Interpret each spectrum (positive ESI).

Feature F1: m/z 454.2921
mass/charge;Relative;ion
385.325;14;
314.274;21;
313.274;100;C19H37O3+
313.152;19;
301.107;15;
251.134;13;
213.162;13;C16H21+
185.057;13;C5H14O5P+
172.952;12;
165.163;16;C12H21+
-> Fragments are those of a lysophosphatidylethanolamine. Mass fits LPE 16:0, C21H44NO7P, as [M+H]+. Branching and the place of the chain on the backbone are not determined. Eluted at 8.9 min.

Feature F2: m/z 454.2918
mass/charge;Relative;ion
314.276;29;
313.273;100;C19H37O3+
283.284;7;
282.277;24;C18H36NO+
257.245;5;C16H33O2+
173.020;4;C3H10O6P+
155.011;5;C3H8O5P+
123.115;4;
109.100;5;C8H13+
97.100;6;C7H13+
-> Lipid: LPE 16:0 (C21H44NO7P, [M+H]+). Eluted at 9.1 min.

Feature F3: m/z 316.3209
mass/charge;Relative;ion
299.315;10;
298.309;100;C19H40NO+ loss of H2O
280.299;34;C19H38N+ loss of 2 H2O
269.301;15;
268.299;59;C18H38N+ loss of CH4O2
247.131;10;
208.209;11;
159.112;10;
147.046;10;
141.002;10;
-> Ion formula C19H42NO2+; adduct and structure open. (p = 0.94). Eluted at 9.0 min.

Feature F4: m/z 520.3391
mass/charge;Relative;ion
520.339;11;precursor
502.328;4;C26H49NO6P+ loss of H2O
258.108;4;C8H21NO6P+
185.076;6;
184.073;100;C5H15NO4P+
124.999;11;C2H6O4P+
104.107;19;C5H14NO+
-> Lipid: LPC 18:2 (C26H50NO7P, [M+H]+). Eluted at 8.8 min.

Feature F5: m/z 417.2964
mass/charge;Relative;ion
383.289;13;
284.256;16;C17H34NO2+
266.247;24;C17H32NO+
237.221;19;C16H29O+
173.133;14;
163.072;14;C5H11N2O4+
153.126;13;C10H17O+
146.065;15;
145.060;100;C5H9N2O3+
106.051;34;C3H8NO3+
-> Ion C21H41N2O6+, likely [M+H]+ of C21H40N2O6; structure open. (p = 0.91). Eluted at 8.7 min.
Chance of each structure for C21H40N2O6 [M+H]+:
CCCCCCCCCCCCCC(O)CC(=O)NCC(=O)NC(CO)C(=O)O (in silico): 13%
CC(C)CCCCCCCCCCC(O)CC(=O)NCC(=O)NC(CO)C(=O)O (in silico): 7%
not listed: 80%

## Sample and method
The study covers: Homo sapiens, Rattus norvegicus
Instrument: maXis
Preparation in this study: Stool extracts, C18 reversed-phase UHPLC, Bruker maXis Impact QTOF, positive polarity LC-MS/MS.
Material: stool
Method: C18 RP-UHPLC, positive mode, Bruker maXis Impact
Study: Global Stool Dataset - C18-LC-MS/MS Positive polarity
